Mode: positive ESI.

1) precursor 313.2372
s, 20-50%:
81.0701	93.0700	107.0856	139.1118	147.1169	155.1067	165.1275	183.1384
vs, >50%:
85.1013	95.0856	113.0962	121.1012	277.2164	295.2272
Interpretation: Composition C18H33O4+; not identified further. (p = 0.99). Retention 553 s.
Assigned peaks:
  295.2272 C18H31O3+
  277.2164 C18H29O2+
  183.1384 C11H19O2+
  165.1275 C11H17O+
  155.1067 C9H15O2+
  147.1169 C11H15+
  139.1118 C9H15O+
  121.1012 C9H13+
  113.0962 C7H13O+
  107.0856 C8H11+
  95.0856 C7H11+
  93.0700 C7H9+
  85.1013 C6H13+
  81.0701 C6H9+

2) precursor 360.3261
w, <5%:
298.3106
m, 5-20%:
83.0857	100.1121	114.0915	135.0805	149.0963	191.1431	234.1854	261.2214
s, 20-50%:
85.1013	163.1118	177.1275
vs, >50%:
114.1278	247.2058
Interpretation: Unassigned. Retention 585 s.

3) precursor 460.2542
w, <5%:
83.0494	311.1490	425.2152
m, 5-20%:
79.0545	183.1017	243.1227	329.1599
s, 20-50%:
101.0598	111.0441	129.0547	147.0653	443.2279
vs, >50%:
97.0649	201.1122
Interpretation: Likely formula C22H34O9 ([M+NH4]+, ion C22H38NO9+). (p = 0.99). Retention 568 s.
Assigned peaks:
  443.2279 C22H35O9+
  329.1599 C16H25O7+
  243.1227 C12H19O5+
  201.1122 C10H17O4+
  183.1017 C10H15O3+
  147.0653 C6H11O4+
  129.0547 C6H9O3+
  111.0441 C6H7O2+
  101.0598 C5H9O2+
  97.0649 C6H9O+
  83.0494 C5H7O+
  79.0545 C6H7+

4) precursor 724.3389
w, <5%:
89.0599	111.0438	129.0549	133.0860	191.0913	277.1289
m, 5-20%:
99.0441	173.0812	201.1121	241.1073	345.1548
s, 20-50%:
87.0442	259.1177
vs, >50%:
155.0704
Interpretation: Likely formula C32H50O17 ([M+NH4]+, ion C32H54NO17+). (p = 0.97). Retention 568 s.
Ranked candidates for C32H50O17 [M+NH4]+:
  CC(O)CC(=O)OC(C)CC(=O)OC(C)CC(=O)OC(C)CC(=O)OC(C)CC(=O)OC(C)CC(=O)OC(C)CC(=O)OC(C)CC(=O)O (in silico), p=24%
  something else, p=76%
Assigned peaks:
  345.1548 C16H25O8+
  277.1289 C12H21O7+
  259.1177 C12H19O6+
  241.1073 C12H17O5+
  201.1121 C10H17O4+
  191.0913 C8H15O5+
  173.0812 C8H13O4+
  155.0704 C8H11O3+
  129.0549 C6H9O3+
  111.0438 C6H7O2+
  99.0441 C5H7O2+
  89.0599 C4H9O2+
  87.0442 C4H7O2+

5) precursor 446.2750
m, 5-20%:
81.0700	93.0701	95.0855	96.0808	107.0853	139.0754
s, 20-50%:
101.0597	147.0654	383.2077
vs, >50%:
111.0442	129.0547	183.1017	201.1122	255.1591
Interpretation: Likely formula C22H36O8 ([M+NH4]+, ion C22H40NO8+). (p = 0.96). Retention 572 s.
Assigned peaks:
  383.2077 C20H31O7+
  255.1591 C14H23O4+
  201.1122 C10H17O4+
  183.1017 C10H15O3+
  147.0654 C6H11O4+
  139.0754 C8H11O2+
  129.0547 C6H9O3+
  111.0442 C6H7O2+
  107.0853 C8H11+
  101.0597 C5H9O2+
  95.0855 C7H11+
  93.0701 C7H9+
  81.0700 C6H9+

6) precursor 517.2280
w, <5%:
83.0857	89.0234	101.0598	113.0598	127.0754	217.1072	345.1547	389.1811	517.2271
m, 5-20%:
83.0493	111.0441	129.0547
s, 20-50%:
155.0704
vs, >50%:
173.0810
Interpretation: Tentative composition C24H37O12+. Likely class: Carboxylic acids and derivatives. (p = 0.81). Retention 554 s.
Assigned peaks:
  517.2271 C24H37O12+ (precursor)
  217.1072 C10H17O5+
  173.0810 C8H13O4+
  155.0704 C8H11O3+
  129.0547 C6H9O3+
  111.0441 C6H7O2+
  101.0598 C5H9O2+
  83.0493 C5H7O+

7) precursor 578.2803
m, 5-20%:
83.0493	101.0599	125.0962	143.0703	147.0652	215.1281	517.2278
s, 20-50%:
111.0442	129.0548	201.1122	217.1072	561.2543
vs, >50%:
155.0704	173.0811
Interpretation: Likely formula C26H40O13 ([M+NH4]+, ion C26H44NO13+). (p = 0.91). Retention 553 s.
Assigned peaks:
  561.2543 C26H41O13+
  517.2278 C24H37O12+
  217.1072 C10H17O5+
  215.1281 C11H19O4+
  201.1122 C10H17O4+
  173.0811 C8H13O4+
  155.0704 C8H11O3+
  147.0652 C6H11O4+
  143.0703 C7H11O3+
  129.0548 C6H9O3+
  125.0962 C8H13O+
  111.0442 C6H7O2+
  101.0599 C5H9O2+
  83.0493 C5H7O+

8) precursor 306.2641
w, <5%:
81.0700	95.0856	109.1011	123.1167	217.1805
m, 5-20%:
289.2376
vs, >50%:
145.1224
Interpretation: Tentative composition C16H36NO4+. (p = 0.78). Retention 569 s.
Assigned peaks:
  289.2376 C16H33O4+
  145.1224 C8H17O2+

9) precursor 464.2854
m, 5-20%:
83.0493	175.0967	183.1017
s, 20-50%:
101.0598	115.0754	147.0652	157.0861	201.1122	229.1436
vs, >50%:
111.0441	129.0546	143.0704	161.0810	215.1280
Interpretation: Likely formula C22H38O9 ([M+NH4]+, ion C22H42NO9+). (p = 0.98). Retention 562 s.
Assigned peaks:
  229.1436 C12H21O4+
  215.1280 C11H19O4+
  201.1122 C10H17O4+
  183.1017 C10H15O3+
  175.0967 C8H15O4+
  161.0810 C7H13O4+
  157.0861 C8H13O3+
  147.0652 C6H11O4+
  143.0704 C7H11O3+
  129.0546 C6H9O3+
  115.0754 C6H11O2+
  111.0441 C6H7O2+
  101.0598 C5H9O2+
  83.0493 C5H7O+

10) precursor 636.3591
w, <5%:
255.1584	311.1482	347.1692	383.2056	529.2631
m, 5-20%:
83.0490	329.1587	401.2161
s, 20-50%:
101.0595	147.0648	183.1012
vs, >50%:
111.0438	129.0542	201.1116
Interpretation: Likely formula C30H50O13 ([M+NH4]+, ion C30H54NO13+). (p = 0.95). Retention 559 s.
Ranked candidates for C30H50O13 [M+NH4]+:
  O=C(O)CCCCC(=O)OCCCCOC(=O)CCCCC(=O)OCCCCOC(=O)CCCCC(=O)OCCCCO (in silico), p=19%
  something else, p=81%
Assigned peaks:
  401.2161 C20H33O8+
  255.1584 C14H23O4+
  201.1116 C10H17O4+
  183.1012 C10H15O3+
  147.0648 C6H11O4+
  129.0542 C6H9O3+
  111.0438 C6H7O2+
  101.0595 C5H9O2+
  83.0490 C5H7O+

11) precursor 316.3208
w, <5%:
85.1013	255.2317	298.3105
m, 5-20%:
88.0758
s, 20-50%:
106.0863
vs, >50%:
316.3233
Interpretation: Not annotated. Retention 580 s.

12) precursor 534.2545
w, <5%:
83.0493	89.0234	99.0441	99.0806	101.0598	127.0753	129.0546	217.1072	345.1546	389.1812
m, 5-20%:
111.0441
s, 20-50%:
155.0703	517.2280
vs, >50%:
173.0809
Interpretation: Likely formula C24H36O12 ([M+NH4]+, ion C24H40NO12+). (p = 0.93). Retention 560 s.
Ranked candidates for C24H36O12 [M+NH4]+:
  O=C1CCCCC(=O)OCCOC(=O)CCCCC(=O)OCCOC(=O)CCCCC(=O)OCCO1 (in silico), p=22%
  something else, p=78%
Assigned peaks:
  517.2280 C24H37O12+
  173.0809 C8H13O4+
  155.0703 C8H11O3+
  129.0546 C6H9O3+
  111.0441 C6H7O2+
  83.0493 C5H7O+

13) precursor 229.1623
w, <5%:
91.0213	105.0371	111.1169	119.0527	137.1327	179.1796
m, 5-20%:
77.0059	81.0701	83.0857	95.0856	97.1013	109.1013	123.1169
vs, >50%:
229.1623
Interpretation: Likely formula C13H24OS ([M+H]+, ion C13H25OS+). (p = 0.91). Retention 556 s.
Assigned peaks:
  229.1623 C13H25OS+ (precursor)
  179.1796 C13H23+
  137.1327 C10H17+
  123.1169 C9H15+
  119.0527 C5H11OS+
  111.1169 C8H15+
  109.1013 C8H13+
  105.0371 C4H9OS+
  97.1013 C7H13+
  95.0856 C7H11+
  91.0213 C3H7OS+
  83.0857 C6H11+
  81.0701 C6H9+
  77.0059 C2H5OS+

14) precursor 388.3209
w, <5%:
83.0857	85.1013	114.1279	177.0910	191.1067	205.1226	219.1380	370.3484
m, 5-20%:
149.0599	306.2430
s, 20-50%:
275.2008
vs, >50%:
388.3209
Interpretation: Composition C25H42NO2+; not identified further. (p = 0.99). Retention 585 s.
Assigned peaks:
  388.3209 C25H42NO2+ (precursor)
  306.2430 C19H32NO2+
  275.2008 C18H27O2+
  191.1067 C12H15O2+
  149.0599 C9H9O2+
  114.1279 C7H16N+
  85.1013 C6H13+

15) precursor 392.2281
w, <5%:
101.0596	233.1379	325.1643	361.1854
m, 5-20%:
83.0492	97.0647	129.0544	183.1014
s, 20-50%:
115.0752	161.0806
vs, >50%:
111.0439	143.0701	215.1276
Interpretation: Likely formula C18H30O8 ([M+NH4]+, ion C18H34NO8+). (p = 1.00). Retention 571 s.
Ranked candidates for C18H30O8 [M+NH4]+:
  COC(=O)CCCCC(=O)OCCCCOC(=O)CCCCC(=O)OC, p=27%
  something else, p=73%
Assigned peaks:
  361.1854 C17H29O8+
  215.1276 C11H19O4+
  183.1014 C10H15O3+
  161.0806 C7H13O4+
  143.0701 C7H11O3+
  129.0544 C6H9O3+
  115.0752 C6H11O2+
  111.0439 C6H7O2+
  97.0647 C6H9O+
  83.0492 C5H7O+

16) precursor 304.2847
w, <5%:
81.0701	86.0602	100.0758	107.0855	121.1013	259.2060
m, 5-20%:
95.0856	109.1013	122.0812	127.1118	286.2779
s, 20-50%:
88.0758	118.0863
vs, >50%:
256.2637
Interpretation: Composition C17H38NO3+; not identified further. (p = 1.00). Retention 554 s.
Assigned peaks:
  256.2637 C16H34NO+
  127.1118 C8H15O+
  122.0812 C4H12NO3+
  121.1013 C9H13+
  118.0863 C5H12NO2+
  109.1013 C8H13+
  95.0856 C7H11+
  88.0758 C4H10NO+
  81.0701 C6H9+

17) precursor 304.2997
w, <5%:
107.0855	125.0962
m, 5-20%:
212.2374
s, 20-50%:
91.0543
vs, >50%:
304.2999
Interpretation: Composition C21H38N+; not identified further. Likely class: Benzene and substituted derivatives. (p = 1.00). Retention 591 s.
Assigned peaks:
  304.2999 C21H38N+ (precursor)
  212.2374 C14H30N+
  107.0855 C8H11+
  91.0543 C7H7+

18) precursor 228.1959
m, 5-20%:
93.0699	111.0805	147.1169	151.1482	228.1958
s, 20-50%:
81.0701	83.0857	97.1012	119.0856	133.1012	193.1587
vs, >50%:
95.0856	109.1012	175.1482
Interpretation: Composition C13H26NO2+; not identified further. Likely class: Fatty Acyls. (p = 1.00). Retention 565 s.
Assigned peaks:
  228.1958 C13H26NO2+ (precursor)
  193.1587 C13H21O+
  175.1482 C13H19+
  151.1482 C11H19+
  147.1169 C11H15+
  133.1012 C10H13+
  119.0856 C9H11+
  111.0805 C7H11O+
  109.1012 C8H13+
  97.1012 C7H13+
  95.0856 C7H11+
  93.0699 C7H9+
  83.0857 C6H11+
  81.0701 C6H9+

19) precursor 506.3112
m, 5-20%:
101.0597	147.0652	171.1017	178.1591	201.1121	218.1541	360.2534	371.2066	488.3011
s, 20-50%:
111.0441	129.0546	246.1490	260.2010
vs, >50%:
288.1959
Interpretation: Likely formula C28H43NO7 ([M+H]+, ion C28H44NO7+). (p = 0.99). Retention 590 s.
Assigned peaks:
  488.3011 C28H42NO6+
  371.2066 C19H31O7+
  360.2534 C22H34NO3+
  288.1959 C18H26NO2+
  260.2010 C17H26NO+
  246.1490 C15H20NO2+
  218.1541 C14H20NO+
  201.1121 C10H17O4+
  178.1591 C12H20N+
  171.1017 C9H15O3+
  147.0652 C6H11O4+
  129.0546 C6H9O3+
  111.0441 C6H7O2+
  101.0597 C5H9O2+

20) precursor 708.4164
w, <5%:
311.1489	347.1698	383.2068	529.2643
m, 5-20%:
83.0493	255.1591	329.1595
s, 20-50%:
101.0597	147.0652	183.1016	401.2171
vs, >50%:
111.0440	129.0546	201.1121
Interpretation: Likely formula C34H58O14 ([M+NH4]+, ion C34H62NO14+). (p = 0.91). Retention 578 s.
Ranked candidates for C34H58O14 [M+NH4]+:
  O=C(CCCCC(=O)OCCCCOC(=O)CCCCC(=O)OCCCCOC(=O)CCCCC(=O)OCCCCO)OCCCCO (in silico), p=14%
  something else, p=86%
Assigned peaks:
  401.2171 C20H33O8+
  329.1595 C16H25O7+
  255.1591 C14H23O4+
  201.1121 C10H17O4+
  183.1016 C10H15O3+
  147.0652 C6H11O4+
  129.0546 C6H9O3+
  111.0440 C6H7O2+
  101.0597 C5H9O2+
  83.0493 C5H7O+

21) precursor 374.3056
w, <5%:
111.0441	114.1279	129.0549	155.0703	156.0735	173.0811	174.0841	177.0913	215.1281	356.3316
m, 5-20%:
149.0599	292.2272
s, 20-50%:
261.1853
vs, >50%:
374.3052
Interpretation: Composition C24H40NO2+; not identified further. (p = 0.99). Retention 571 s.
Assigned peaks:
  374.3052 C24H40NO2+ (precursor)
  292.2272 C18H30NO2+
  261.1853 C17H25O2+
  177.0913 C11H13O2+
  149.0599 C9H9O2+
  114.1279 C7H16N+
  111.0441 C6H7O2+

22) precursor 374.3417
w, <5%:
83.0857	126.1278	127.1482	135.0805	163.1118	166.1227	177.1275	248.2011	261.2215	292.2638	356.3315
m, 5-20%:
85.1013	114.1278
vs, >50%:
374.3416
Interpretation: Likely formula C25H43NO ([M+H]+, ion C25H44NO+). (p = 0.94). Retention 591 s.
Assigned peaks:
  374.3416 C25H44NO+ (precursor)
  356.3315 C25H42N+
  292.2638 C19H34NO+
  261.2215 C18H29O+
  248.2011 C16H26NO+
  177.1275 C12H17O+
  166.1227 C10H16NO+
  163.1118 C11H15O+
  135.0805 C9H11O+
  127.1482 C9H19+
  126.1278 C8H16N+
  114.1278 C7H16N+
  85.1013 C6H13+
  83.0857 C6H11+

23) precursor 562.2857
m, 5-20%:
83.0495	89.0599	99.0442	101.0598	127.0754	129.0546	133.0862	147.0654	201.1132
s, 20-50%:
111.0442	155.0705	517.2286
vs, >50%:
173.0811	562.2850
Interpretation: Tentative composition C26H44NO12+. (p = 0.77). Retention 553 s.
Assigned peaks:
  562.2850 C26H44NO12+ (precursor)
  517.2286 C24H37O12+
  201.1132 C10H17O4+
  173.0811 C8H13O4+
  155.0705 C8H11O3+
  147.0654 C6H11O4+
  133.0862 C6H13O3+
  129.0546 C6H9O3+
  127.0754 C7H11O2+
  111.0442 C6H7O2+
  101.0598 C5H9O2+
  99.0442 C5H7O2+
  89.0599 C4H9O2+
  83.0495 C5H7O+

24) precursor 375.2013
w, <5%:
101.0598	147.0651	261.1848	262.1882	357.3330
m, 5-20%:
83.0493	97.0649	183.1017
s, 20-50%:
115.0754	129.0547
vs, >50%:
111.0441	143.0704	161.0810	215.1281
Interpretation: Composition C18H31O8+; not identified further. (p = 1.00). Retention 574 s.
Assigned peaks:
  215.1281 C11H19O4+
  183.1017 C10H15O3+
  161.0810 C7H13O4+
  143.0704 C7H11O3+
  129.0547 C6H9O3+
  115.0754 C6H11O2+
  111.0441 C6H7O2+
  97.0649 C6H9O+
  83.0493 C5H7O+

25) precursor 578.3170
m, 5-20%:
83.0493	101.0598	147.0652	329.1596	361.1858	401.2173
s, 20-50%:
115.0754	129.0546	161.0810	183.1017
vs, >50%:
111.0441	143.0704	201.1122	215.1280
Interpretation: Likely formula C27H44O12 ([M+NH4]+, ion C27H48NO12+). (p = 0.97). Retention 583 s.
Ranked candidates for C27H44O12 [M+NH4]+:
  COC(=O)CCCCC(=O)OCCCCOC(=O)CCCCC(=O)OCCCCOC(=O)CCCCC(=O)O (in silico), p=15%
  something else, p=85%
Assigned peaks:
  401.2173 C20H33O8+
  361.1858 C17H29O8+
  329.1596 C16H25O7+
  215.1280 C11H19O4+
  201.1122 C10H17O4+
  183.1017 C10H15O3+
  161.0810 C7H13O4+
  147.0652 C6H11O4+
  143.0704 C7H11O3+
  129.0546 C6H9O3+
  115.0754 C6H11O2+
  111.0441 C6H7O2+
  101.0598 C5H9O2+
  83.0493 C5H7O+

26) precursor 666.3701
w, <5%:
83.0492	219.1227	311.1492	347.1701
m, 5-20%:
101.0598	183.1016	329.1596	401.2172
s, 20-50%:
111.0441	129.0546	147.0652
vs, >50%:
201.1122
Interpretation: Likely formula C31H52O14 ([M+NH4]+, ion C31H56NO14+). (p = 0.96). Retention 571 s.
Assigned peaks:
  401.2172 C20H33O8+
  329.1596 C16H25O7+
  311.1492 C16H23O6+
  201.1122 C10H17O4+
  183.1016 C10H15O3+
  147.0652 C6H11O4+
  129.0546 C6H9O3+
  111.0441 C6H7O2+
  101.0598 C5H9O2+

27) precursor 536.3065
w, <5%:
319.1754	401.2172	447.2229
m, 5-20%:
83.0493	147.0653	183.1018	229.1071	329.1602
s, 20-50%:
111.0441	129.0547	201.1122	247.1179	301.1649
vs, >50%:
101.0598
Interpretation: Likely formula C25H42O11 ([M+NH4]+, ion C25H46NO11+). (p = 0.91). Retention 567 s.
Assigned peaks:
  401.2172 C20H33O8+
  329.1602 C16H25O7+
  319.1754 C15H27O7+
  301.1649 C15H25O6+
  247.1179 C11H19O6+
  229.1071 C11H17O5+
  201.1122 C10H17O4+
  183.1018 C10H15O3+
  147.0653 C6H11O4+
  129.0547 C6H9O3+
  111.0441 C6H7O2+
  101.0598 C5H9O2+
  83.0493 C5H7O+

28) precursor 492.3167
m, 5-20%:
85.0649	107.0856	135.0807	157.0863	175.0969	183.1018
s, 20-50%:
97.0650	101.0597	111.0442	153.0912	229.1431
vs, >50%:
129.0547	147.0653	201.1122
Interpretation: Likely formula C24H42O9 ([M+NH4]+, ion C24H46NO9+). (p = 0.93). Retention 565 s.
Assigned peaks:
  229.1431 C12H21O4+
  201.1122 C10H17O4+
  183.1018 C10H15O3+
  175.0969 C8H15O4+
  157.0863 C8H13O3+
  153.0912 C9H13O2+
  147.0653 C6H11O4+
  135.0807 C9H11O+
  129.0547 C6H9O3+
  111.0442 C6H7O2+
  107.0856 C8H11+
  101.0597 C5H9O2+
  97.0650 C6H9O+
  85.0649 C5H9O+

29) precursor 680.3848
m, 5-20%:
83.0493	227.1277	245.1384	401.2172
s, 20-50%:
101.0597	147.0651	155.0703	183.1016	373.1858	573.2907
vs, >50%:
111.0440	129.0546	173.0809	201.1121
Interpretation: Likely formula C32H54O14 ([M+NH4]+, ion C32H58NO14+). (p = 0.96). Retention 562 s.
Assigned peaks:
  401.2172 C20H33O8+
  373.1858 C18H29O8+
  245.1384 C12H21O5+
  227.1277 C12H19O4+
  201.1121 C10H17O4+
  183.1016 C10H15O3+
  173.0809 C8H13O4+
  155.0703 C8H11O3+
  147.0651 C6H11O4+
  129.0546 C6H9O3+
  111.0440 C6H7O2+
  101.0597 C5H9O2+
  83.0493 C5H7O+

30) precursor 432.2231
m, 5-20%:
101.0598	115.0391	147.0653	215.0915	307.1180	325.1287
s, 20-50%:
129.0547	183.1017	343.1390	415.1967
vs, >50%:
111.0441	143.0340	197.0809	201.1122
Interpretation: Likely formula C20H30O9 ([M+NH4]+, ion C20H34NO9+). (p = 0.95). Retention 555 s.
Assigned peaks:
  415.1967 C20H31O9+
  343.1390 C16H23O8+
  215.0915 C10H15O5+
  201.1122 C10H17O4+
  197.0809 C10H13O4+
  183.1017 C10H15O3+
  147.0653 C6H11O4+
  143.0340 C6H7O4+
  129.0547 C6H9O3+
  115.0391 C5H7O3+
  111.0441 C6H7O2+
  101.0598 C5H9O2+

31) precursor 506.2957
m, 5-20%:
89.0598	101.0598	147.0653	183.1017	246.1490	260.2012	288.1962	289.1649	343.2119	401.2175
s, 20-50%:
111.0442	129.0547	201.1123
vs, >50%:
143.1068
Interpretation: Likely formula C24H40O10 ([M+NH4]+, ion C24H44NO10+). Likely class: Carboxylic acids and derivatives. (p = 0.98). Retention 593 s.
Assigned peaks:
  401.2175 C20H33O8+
  343.2119 C18H31O6+
  289.1649 C14H25O6+
  260.2012 C17H26NO+
  246.1490 C15H20NO2+
  201.1123 C10H17O4+
  183.1017 C10H15O3+
  147.0653 C6H11O4+
  143.1068 C8H15O2+
  129.0547 C6H9O3+
  111.0442 C6H7O2+
  101.0598 C5H9O2+
  89.0598 C4H9O2+

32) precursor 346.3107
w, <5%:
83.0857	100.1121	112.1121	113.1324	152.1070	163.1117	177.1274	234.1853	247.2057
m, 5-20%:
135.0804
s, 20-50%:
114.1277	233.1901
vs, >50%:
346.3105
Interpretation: Likely formula C23H39NO ([M+H]+, ion C23H40NO+). (p = 0.74). Retention 570 s.
Assigned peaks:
  346.3105 C23H40NO+ (precursor)
  247.2057 C17H27O+
  234.1853 C15H24NO+
  233.1901 C16H25O+
  163.1117 C11H15O+
  135.0804 C9H11O+
  114.1277 C7H16N+
  100.1121 C6H14N+

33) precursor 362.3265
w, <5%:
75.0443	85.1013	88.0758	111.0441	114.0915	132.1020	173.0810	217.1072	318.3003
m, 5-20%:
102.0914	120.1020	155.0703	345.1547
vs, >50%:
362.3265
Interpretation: Likely formula C20H44NO4 ([M]+, ion C20H44NO4+). Likely class: Organonitrogen compounds. (p = 0.94). Retention 565 s.
Ranked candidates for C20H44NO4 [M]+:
  CCCCCCCCCCCCOCC(O)C[N+](C)(CCO)CCO, p=18%
  something else, p=82%
Assigned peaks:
  362.3265 C20H44NO4+ (precursor)
  318.3003 C18H40NO3+
  132.1020 C6H14NO2+
  120.1020 C5H14NO2+
  111.0441 C6H7O2+
  102.0914 C5H12NO+
  88.0758 C4H10NO+
  75.0443 C3H7O2+

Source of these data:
Source given for the study: environmental samples
Instrument: Q Exactive
Study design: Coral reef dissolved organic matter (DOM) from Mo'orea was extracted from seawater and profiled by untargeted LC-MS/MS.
Setting: coral reef, Mo'orea
Material: seawater DOM (PPL extract)
Method: Q Exactive LC-MS/MS, PPL extract
Title: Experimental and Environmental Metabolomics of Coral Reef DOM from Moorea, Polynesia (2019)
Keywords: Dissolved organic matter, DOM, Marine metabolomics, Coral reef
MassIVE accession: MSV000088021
